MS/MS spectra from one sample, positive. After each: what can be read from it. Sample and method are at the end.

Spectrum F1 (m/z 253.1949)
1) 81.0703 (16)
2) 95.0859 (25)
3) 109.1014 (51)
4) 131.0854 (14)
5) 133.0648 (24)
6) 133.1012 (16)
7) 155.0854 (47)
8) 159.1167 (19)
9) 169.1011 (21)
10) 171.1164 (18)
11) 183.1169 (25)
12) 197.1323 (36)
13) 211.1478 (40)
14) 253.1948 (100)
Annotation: Composition C19H25+; not identified further. RT 5.2 min.
Assigned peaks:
  81.0703 C6H9+
  95.0859 C7H11+
  109.1014 C8H13+
  155.0854 C12H11+
  169.1011 C13H13+
  171.1164 C13H15+
  183.1169 C14H15+
  197.1323 C15H17+
  211.1478 C16H19+
  253.1948 C19H25+ precursor

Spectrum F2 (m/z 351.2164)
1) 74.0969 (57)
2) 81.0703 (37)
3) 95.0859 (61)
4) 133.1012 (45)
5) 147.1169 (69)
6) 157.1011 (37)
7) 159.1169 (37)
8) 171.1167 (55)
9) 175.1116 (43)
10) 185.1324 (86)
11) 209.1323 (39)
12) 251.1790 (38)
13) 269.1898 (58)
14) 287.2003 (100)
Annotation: Likely formula C20H30O5 ([M+H]+, ion C20H31O5+). RT 5.3 min.
Assigned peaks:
  81.0703 C6H9+
  95.0859 C7H11+
  157.1011 C12H13+
  171.1167 C13H15+
  175.1116 C12H15O+
  185.1324 C14H17+
  251.1790 C19H23+
  269.1898 C19H25O+
  287.2003 C19H27O2+

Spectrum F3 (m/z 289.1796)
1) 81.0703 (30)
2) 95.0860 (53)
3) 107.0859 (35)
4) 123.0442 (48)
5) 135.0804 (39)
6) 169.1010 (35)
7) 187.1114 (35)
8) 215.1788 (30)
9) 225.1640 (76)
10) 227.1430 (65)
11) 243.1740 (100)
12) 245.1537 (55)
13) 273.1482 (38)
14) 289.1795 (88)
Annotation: Composition C18H25O3+; not identified further. RT 5.3 min.
Assigned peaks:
  81.0703 C6H9+
  95.0860 C7H11+
  107.0859 C8H11+
  123.0442 C7H7O2+
  135.0804 C9H11O+
  169.1010 C13H13+
  187.1114 C13H15O+
  215.1788 C16H23+
  225.1640 C17H21+
  227.1430 C16H19O+
  243.1740 C17H23O+
  245.1537 C16H21O2+
  273.1482 C17H21O3+
  289.1795 C18H25O3+ precursor

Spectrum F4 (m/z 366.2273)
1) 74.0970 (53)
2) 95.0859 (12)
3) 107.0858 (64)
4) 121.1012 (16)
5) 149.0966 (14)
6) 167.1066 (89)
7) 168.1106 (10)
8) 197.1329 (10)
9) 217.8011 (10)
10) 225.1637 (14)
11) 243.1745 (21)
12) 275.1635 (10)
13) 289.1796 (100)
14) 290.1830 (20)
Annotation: Composition C20H32NO5+; not identified further. RT 5.3 min.
Assigned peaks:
  95.0859 C7H11+
  107.0858 C8H11+
  149.0966 C10H13O+
  167.1066 C10H15O2+
  197.1329 C15H17+
  225.1637 C17H21+
  243.1745 C17H23O+
  275.1635 C17H23O3+
  289.1796 C18H25O3+

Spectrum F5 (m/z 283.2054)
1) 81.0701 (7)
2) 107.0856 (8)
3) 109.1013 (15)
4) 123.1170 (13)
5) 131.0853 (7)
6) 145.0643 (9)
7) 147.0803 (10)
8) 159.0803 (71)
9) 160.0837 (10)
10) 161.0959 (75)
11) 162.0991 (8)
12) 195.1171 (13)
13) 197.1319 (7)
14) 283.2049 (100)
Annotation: Composition C20H27O+; not identified further. RT 5.4 min.
Assigned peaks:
  81.0701 C6H9+
  107.0856 C8H11+
  109.1013 C8H13+
  145.0643 C10H9O+
  147.0803 C10H11O+
  159.0803 C11H11O+
  161.0959 C11H13O+
  195.1171 C15H15+
  197.1319 C15H17+
  283.2049 C20H27O+ precursor

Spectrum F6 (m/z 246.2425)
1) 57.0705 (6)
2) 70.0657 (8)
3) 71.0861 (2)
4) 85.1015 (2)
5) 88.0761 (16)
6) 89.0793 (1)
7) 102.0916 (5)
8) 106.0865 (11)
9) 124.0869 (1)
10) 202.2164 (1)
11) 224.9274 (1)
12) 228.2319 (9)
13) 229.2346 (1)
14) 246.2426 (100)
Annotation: Composition C14H32NO2+; not identified further. RT 5.4 min.
Assigned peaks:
  57.0705 C4H9+
  71.0861 C5H11+
  85.1015 C6H13+
  202.2164 C12H28NO+
  228.2319 C14H30NO+
  246.2426 C14H32NO2+ precursor

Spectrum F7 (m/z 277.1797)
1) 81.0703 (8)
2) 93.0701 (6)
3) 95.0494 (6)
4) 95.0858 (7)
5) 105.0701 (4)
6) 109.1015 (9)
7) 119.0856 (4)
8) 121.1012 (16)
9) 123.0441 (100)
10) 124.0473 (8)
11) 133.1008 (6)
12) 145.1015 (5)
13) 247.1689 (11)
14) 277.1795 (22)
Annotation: Composition C17H25O3+; not identified further. RT 5.4 min.
Assigned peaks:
  81.0703 C6H9+
  93.0701 C7H9+
  95.0494 C6H7O+
  95.0858 C7H11+
  105.0701 C8H9+
  109.1015 C8H13+
  119.0856 C9H11+
  123.0441 C7H7O2+
  247.1689 C16H23O2+
  277.1795 C17H25O3+ precursor

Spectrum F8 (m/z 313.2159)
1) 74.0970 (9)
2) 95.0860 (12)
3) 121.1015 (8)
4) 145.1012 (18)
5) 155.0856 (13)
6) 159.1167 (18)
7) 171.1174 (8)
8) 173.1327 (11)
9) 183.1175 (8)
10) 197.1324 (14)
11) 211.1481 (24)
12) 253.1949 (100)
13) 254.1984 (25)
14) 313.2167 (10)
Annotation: Composition C21H29O2+; not identified further. RT 5.4 min.
Assigned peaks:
  95.0860 C7H11+
  155.0856 C12H11+
  171.1174 C13H15+
  183.1175 C14H15+
  197.1324 C15H17+
  211.1481 C16H19+
  253.1949 C19H25+
  313.2167 C21H29O2+ precursor

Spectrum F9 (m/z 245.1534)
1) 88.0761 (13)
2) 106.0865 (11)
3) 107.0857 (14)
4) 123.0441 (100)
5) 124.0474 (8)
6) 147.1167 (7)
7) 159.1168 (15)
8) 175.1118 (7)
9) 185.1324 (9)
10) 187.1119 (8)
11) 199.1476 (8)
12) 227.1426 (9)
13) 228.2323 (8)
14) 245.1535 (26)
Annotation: Composition C16H21O2+; not identified further. RT 5.4 min.
Assigned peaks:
  107.0857 C8H11+
  123.0441 C7H7O2+
  175.1118 C12H15O+
  185.1324 C14H17+
  187.1119 C13H15O+
  199.1476 C15H19+
  227.1426 C16H19O+
  245.1535 C16H21O2+ precursor

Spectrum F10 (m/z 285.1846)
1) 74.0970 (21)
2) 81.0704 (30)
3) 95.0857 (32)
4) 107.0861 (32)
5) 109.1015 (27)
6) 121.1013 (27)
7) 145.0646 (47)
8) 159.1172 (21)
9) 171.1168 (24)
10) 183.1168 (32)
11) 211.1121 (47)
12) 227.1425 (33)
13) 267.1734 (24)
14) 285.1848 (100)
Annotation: Composition C19H25O2+; not identified further. RT 5.5 min.
Assigned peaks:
  81.0704 C6H9+
  95.0857 C7H11+
  107.0861 C8H11+
  109.1015 C8H13+
  145.0646 C10H9O+
  171.1168 C13H15+
  183.1168 C14H15+
  211.1121 C15H15O+
  227.1425 C16H19O+
  285.1848 C19H25O2+ precursor

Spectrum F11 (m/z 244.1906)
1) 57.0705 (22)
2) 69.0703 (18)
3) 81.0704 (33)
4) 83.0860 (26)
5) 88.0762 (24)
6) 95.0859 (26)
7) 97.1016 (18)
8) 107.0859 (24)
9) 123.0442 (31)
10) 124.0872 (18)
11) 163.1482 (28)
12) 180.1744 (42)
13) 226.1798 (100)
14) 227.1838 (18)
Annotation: Composition C13H26NO3+; not identified further. RT 5.5 min.
Assigned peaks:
  57.0705 C4H9+
  69.0703 C5H9+
  81.0704 C6H9+
  83.0860 C6H11+
  95.0859 C7H11+
  97.1016 C7H13+
  107.0859 C8H11+
  123.0442 C7H7O2+
  163.1482 C12H19+
  180.1744 C12H22N+
  226.1798 C13H24NO2+

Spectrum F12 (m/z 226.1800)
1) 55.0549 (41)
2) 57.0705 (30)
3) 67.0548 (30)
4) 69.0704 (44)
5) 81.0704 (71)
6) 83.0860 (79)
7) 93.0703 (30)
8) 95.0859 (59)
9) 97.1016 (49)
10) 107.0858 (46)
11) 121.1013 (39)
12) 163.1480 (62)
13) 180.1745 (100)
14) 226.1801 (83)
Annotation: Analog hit: FA 13:1;O2 | [M+H-H2O]+ | delta -0.9840 | +HN -O. (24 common, 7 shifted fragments) Ion formula C13H24NO2+. Probably O replaced by NH (such as acid to amide); the site is not known. The formula is firmer than the structure. May be an in-source fragment of F11. RT 5.5 min.
Assigned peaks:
  55.0549 C4H7+
  57.0705 C4H9+
  67.0548 C5H7+
  69.0704 C5H9+
  81.0704 C6H9+
  83.0860 C6H11+
  93.0703 C7H9+
  95.0859 C7H11+
  97.1016 C7H13+
  107.0858 C8H11+
  163.1480 C12H19+
  180.1745 C12H22N+
  226.1801 C13H24NO2+ precursor

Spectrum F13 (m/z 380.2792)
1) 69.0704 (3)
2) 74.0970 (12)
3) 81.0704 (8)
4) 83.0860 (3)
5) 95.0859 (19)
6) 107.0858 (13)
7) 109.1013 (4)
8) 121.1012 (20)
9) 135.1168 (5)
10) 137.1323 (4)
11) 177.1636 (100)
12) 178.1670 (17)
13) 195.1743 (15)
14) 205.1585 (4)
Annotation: Composition C22H38NO4+; not identified further. RT 5.5 min.
Assigned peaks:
  81.0704 C6H9+
  95.0859 C7H11+
  107.0858 C8H11+
  109.1013 C8H13+
  177.1636 C13H21+
  195.1743 C13H23O+
  205.1585 C14H21O+

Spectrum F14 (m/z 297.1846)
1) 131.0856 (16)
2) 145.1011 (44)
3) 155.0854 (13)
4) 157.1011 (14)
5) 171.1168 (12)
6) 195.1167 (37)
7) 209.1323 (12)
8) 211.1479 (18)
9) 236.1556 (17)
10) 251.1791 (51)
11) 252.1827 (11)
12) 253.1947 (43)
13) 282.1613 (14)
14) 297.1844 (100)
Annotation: Composition C20H25O2+; not identified further. Class: Prenol lipids. RT 5.5 min.
Assigned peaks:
  155.0854 C12H11+
  157.1011 C12H13+
  171.1168 C13H15+
  195.1167 C15H15+
  209.1323 C16H17+
  211.1479 C16H19+
  236.1556 C18H20+•
  251.1791 C19H23+
  253.1947 C19H25+
  282.1613 C19H22O2+•
  297.1844 C20H25O2+ precursor

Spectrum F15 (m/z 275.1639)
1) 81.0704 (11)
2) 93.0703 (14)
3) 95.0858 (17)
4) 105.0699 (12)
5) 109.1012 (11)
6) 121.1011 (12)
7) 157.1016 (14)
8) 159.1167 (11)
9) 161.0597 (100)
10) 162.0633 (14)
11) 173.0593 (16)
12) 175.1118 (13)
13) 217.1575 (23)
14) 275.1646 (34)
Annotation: Composition C17H23O3+; not identified further. RT 5.6 min.
Assigned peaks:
  81.0704 C6H9+
  93.0703 C7H9+
  95.0858 C7H11+
  105.0699 C8H9+
  109.1012 C8H13+
  157.1016 C12H13+
  161.0597 C10H9O2+
  173.0593 C11H9O2+
  175.1118 C12H15O+
  275.1646 C17H23O3+ precursor

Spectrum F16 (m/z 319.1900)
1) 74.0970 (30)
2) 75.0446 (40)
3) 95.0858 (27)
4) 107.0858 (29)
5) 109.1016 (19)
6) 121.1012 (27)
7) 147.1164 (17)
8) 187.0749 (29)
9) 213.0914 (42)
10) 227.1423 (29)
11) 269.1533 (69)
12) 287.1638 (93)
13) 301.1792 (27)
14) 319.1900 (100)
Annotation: Likely formula C19H26O4 ([M+H]+, ion C19H27O4+). RT 5.6 min.
Assigned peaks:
  75.0446 C3H7O2+
  95.0858 C7H11+
  107.0858 C8H11+
  109.1016 C8H13+
  187.0749 C12H11O2+
  227.1423 C16H19O+
  269.1533 C18H21O2+
  287.1638 C18H23O3+
  301.1792 C19H25O3+
  319.1900 C19H27O4+ precursor

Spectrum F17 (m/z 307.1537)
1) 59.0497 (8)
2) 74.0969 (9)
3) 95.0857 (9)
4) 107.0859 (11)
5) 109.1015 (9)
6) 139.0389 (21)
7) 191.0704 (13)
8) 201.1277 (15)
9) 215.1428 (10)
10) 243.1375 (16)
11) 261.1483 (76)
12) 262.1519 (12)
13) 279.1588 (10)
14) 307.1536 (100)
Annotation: Likely formula C17H22O5 ([M+H]+, ion C17H23O5+). RT 5.6 min.
Assigned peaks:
  59.0497 C3H7O+
  95.0857 C7H11+
  107.0859 C8H11+
  109.1015 C8H13+
  139.0389 C7H7O3+
  191.0704 C11H11O3+
  201.1277 C14H17O+
  215.1428 C15H19O+
  243.1375 C16H19O2+
  261.1483 C16H21O3+
  279.1588 C16H23O4+
  307.1536 C17H23O5+ precursor

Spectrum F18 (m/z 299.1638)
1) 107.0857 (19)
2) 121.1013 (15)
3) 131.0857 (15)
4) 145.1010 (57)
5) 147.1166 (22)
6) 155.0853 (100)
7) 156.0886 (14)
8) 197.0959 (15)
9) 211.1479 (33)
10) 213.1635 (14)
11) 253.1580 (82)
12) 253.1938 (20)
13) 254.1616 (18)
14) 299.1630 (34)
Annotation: Composition C19H23O3+; not identified further. RT 5.7 min.
Candidates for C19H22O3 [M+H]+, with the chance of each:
  0.07 CC(=O)c1ccc2c(c1)C1C(=O)OCC3(C)CCCC2(C)C13
  0.04 CC(C)c1ccc2c(c1)C(=O)CC1C3(C)CCCC21OC3=O
  0.89 other
Assigned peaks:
  107.0857 C8H11+
  155.0853 C12H11+
  197.0959 C14H13O+
  211.1479 C16H19+
  213.1635 C16H21+
  253.1580 C18H21O+
  299.1630 C19H23O3+ precursor

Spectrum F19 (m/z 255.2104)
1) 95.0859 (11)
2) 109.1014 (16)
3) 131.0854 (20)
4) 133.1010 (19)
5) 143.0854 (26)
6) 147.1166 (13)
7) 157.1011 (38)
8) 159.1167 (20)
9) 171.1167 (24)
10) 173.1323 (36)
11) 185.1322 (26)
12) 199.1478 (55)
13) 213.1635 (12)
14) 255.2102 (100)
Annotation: Composition C19H27+; not identified further. RT 5.7 min.
Assigned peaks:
  95.0859 C7H11+
  109.1014 C8H13+
  143.0854 C11H11+
  157.1011 C12H13+
  171.1167 C13H15+
  185.1322 C14H17+
  199.1478 C15H19+
  213.1635 C16H21+
  255.2102 C19H27+ precursor

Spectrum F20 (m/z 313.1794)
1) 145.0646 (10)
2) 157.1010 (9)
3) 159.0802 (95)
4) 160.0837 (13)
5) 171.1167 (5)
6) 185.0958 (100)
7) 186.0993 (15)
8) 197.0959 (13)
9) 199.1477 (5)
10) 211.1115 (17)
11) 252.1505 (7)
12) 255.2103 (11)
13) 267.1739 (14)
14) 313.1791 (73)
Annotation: Composition C20H25O3+; not identified further. RT 5.7 min.
Assigned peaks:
  145.0646 C10H9O+
  157.1010 C12H13+
  159.0802 C11H11O+
  171.1167 C13H15+
  185.0958 C13H13O+
  197.0959 C14H13O+
  199.1477 C15H19+
  211.1115 C15H15O+
  267.1739 C19H23O+
  313.1791 C20H25O3+ precursor

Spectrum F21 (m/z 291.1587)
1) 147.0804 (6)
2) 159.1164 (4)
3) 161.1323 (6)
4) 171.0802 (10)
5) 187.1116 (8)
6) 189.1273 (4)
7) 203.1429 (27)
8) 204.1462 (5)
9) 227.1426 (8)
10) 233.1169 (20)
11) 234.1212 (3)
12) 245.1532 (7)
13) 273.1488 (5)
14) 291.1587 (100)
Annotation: Composition C17H23O4+; not identified further. RT 5.7 min.
Assigned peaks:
  147.0804 C10H11O+
  161.1323 C12H17+
  171.0802 C12H11O+
  187.1116 C13H15O+
  189.1273 C13H17O+
  203.1429 C14H19O+
  227.1426 C16H19O+
  233.1169 C14H17O3+
  245.1532 C16H21O2+
  273.1488 C17H21O3+
  291.1587 C17H23O4+ precursor

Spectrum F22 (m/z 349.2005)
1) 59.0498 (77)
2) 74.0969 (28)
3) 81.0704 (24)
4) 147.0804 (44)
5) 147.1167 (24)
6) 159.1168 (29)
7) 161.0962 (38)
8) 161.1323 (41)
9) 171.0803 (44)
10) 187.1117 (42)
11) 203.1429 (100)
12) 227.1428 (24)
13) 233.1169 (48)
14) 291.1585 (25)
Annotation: Composition C20H29O5+; not identified further. RT 5.7 min.
Assigned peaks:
  59.0498 C3H7O+
  81.0704 C6H9+
  147.0804 C10H11O+
  161.0962 C11H13O+
  161.1323 C12H17+
  171.0803 C12H11O+
  187.1117 C13H15O+
  203.1429 C14H19O+
  227.1428 C16H19O+
  233.1169 C14H17O3+
  291.1585 C17H23O4+

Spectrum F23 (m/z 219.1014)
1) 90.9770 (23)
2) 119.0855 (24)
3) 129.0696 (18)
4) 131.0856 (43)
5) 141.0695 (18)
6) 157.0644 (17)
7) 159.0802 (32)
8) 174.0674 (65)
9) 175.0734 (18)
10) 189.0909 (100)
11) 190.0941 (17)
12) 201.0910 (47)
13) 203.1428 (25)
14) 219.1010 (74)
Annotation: Composition C13H15O3+; not identified further. RT 5.8 min.
Assigned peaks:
  119.0855 C9H11+
  129.0696 C10H9+
  141.0695 C11H9+
  157.0644 C11H9O+
  159.0802 C11H11O+
  174.0674 C11H10O2+•
  189.0909 C12H13O2+
  201.0910 C13H13O2+
  219.1010 C13H15O3+ precursor

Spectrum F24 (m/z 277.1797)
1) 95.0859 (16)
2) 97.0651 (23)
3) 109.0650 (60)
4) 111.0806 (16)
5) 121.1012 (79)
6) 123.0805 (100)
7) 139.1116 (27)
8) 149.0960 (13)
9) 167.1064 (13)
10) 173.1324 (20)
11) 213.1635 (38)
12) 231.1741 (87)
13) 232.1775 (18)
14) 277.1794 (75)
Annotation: Likely formula C17H24O3 ([M+H]+, ion C17H25O3+). RT 5.9 min.
Candidates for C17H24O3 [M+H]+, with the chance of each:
  0.55 13-Keto-8(14)-Podocarpen-18-oic acid, CC1(C(=O)O)CCCC2(C)C3CCC(=O)C=C3CCC12
  0.04 CC1(C(=O)O)CCC2C(CCC3=CC(=O)CCC32C)C1
  0.03 CC(C)=C1CC(C)(C(=O)O)C23CCCC12CC(=O)CC3
  0.38 other
Assigned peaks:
  95.0859 C7H11+
  97.0651 C6H9O+
  109.0650 C7H9O+
  111.0806 C7H11O+
  123.0805 C8H11O+
  139.1116 C9H15O+
  149.0960 C10H13O+
  167.1064 C10H15O2+
  213.1635 C16H21+
  231.1741 C16H23O+
  277.1794 C17H25O3+ precursor

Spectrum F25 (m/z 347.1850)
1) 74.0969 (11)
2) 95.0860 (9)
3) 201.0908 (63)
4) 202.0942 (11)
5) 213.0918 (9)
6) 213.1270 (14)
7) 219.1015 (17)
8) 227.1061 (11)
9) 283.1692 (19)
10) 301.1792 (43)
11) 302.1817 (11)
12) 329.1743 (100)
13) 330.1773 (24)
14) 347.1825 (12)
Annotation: Composition C20H27O5+; not identified further. RT 5.9 min.
Assigned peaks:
  95.0860 C7H11+
  201.0908 C13H13O2+
  213.0918 C14H13O2+
  213.1270 C15H17O+
  219.1015 C13H15O3+
  227.1061 C15H15O2+
  283.1692 C19H23O2+
  301.1792 C19H25O3+
  329.1743 C20H25O4+
  347.1825 C20H27O5+ precursor

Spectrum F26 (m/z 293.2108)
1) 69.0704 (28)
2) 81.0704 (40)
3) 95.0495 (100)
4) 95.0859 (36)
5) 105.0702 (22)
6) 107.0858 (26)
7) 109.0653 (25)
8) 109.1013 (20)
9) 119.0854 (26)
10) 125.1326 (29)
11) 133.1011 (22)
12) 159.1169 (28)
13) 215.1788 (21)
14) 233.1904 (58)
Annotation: Likely formula C18H28O3 ([M+H]+, ion C18H29O3+). RT 5.9 min.
Assigned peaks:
  69.0704 C5H9+
  81.0704 C6H9+
  95.0495 C6H7O+
  95.0859 C7H11+
  105.0702 C8H9+
  107.0858 C8H11+
  109.0653 C7H9O+
  109.1013 C8H13+
  119.0854 C9H11+
  125.1326 C9H17+
  215.1788 C16H23+
  233.1904 C16H25O+

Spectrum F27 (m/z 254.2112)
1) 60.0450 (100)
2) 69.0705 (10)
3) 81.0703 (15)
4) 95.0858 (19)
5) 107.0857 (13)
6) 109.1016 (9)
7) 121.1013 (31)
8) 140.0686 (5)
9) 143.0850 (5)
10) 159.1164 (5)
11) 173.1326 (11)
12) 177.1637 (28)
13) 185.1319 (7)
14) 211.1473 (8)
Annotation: Composition C15H28NO2+; not identified further. RT 5.9 min.
Assigned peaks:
  60.0450 C2H6NO+
  69.0705 C5H9+
  81.0703 C6H9+
  95.0858 C7H11+
  107.0857 C8H11+
  109.1016 C8H13+
  177.1637 C13H21+

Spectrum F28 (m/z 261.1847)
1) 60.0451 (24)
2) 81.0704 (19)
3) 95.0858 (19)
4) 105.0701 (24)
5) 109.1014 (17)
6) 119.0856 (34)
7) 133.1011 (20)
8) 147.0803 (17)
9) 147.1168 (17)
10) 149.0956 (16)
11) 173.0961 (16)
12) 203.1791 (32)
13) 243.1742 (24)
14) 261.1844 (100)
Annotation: Composition C17H25O2+; not identified further. RT 5.9 min.
Assigned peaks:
  81.0704 C6H9+
  95.0858 C7H11+
  105.0701 C8H9+
  109.1014 C8H13+
  119.0856 C9H11+
  147.0803 C10H11O+
  149.0956 C10H13O+
  173.0961 C12H13O+
  203.1791 C15H23+
  243.1742 C17H23O+
  261.1844 C17H25O2+ precursor

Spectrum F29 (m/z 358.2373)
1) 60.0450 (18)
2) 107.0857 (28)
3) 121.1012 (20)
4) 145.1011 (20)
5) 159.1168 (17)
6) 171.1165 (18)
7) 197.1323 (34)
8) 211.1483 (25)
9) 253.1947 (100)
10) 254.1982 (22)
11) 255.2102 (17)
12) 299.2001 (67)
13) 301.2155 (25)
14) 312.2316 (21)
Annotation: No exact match. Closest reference: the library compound, C=CC1(C)C=C2C(O)CC3C(C)(C(=O)O)CCCC3(C)C2CC1 ([M+CH3CN+H]+ 360.2533), shifted by -2.0157 (-H2). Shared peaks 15, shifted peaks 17. That gives C20H28O3 ([M+CH3CN+H]+). The formula is firmer than the structure. RT 6.0 min.
Assigned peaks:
  107.0857 C8H11+
  171.1165 C13H15+
  197.1323 C15H17+
  211.1483 C16H19+
  253.1947 C19H25+
  255.2102 C19H27+
  299.2001 C20H27O2+
  301.2155 C20H29O2+
  312.2316 C21H30NO+

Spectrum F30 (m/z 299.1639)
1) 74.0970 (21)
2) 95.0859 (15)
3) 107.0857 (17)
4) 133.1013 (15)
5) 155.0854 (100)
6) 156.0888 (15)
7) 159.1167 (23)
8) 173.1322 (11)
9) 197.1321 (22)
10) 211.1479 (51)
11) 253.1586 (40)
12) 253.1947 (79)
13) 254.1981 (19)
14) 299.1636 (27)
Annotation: Composition C19H23O3+; not identified further. RT 6.0 min.
Assigned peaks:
  95.0859 C7H11+
  107.0857 C8H11+
  155.0854 C12H11+
  197.1321 C15H17+
  211.1479 C16H19+
  253.1586 C18H21O+
  299.1636 C19H23O3+ precursor

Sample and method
Source given for the study: environmental samples
Acquired on: Q Exactive HF
Preparation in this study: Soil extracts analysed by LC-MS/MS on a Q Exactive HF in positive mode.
Sample: material: forest soil; method: positive mode LC-MS/MS, Q Exactive HF; setting: forest
Title: Tuebingen Forest Soil Meta-Metabolome
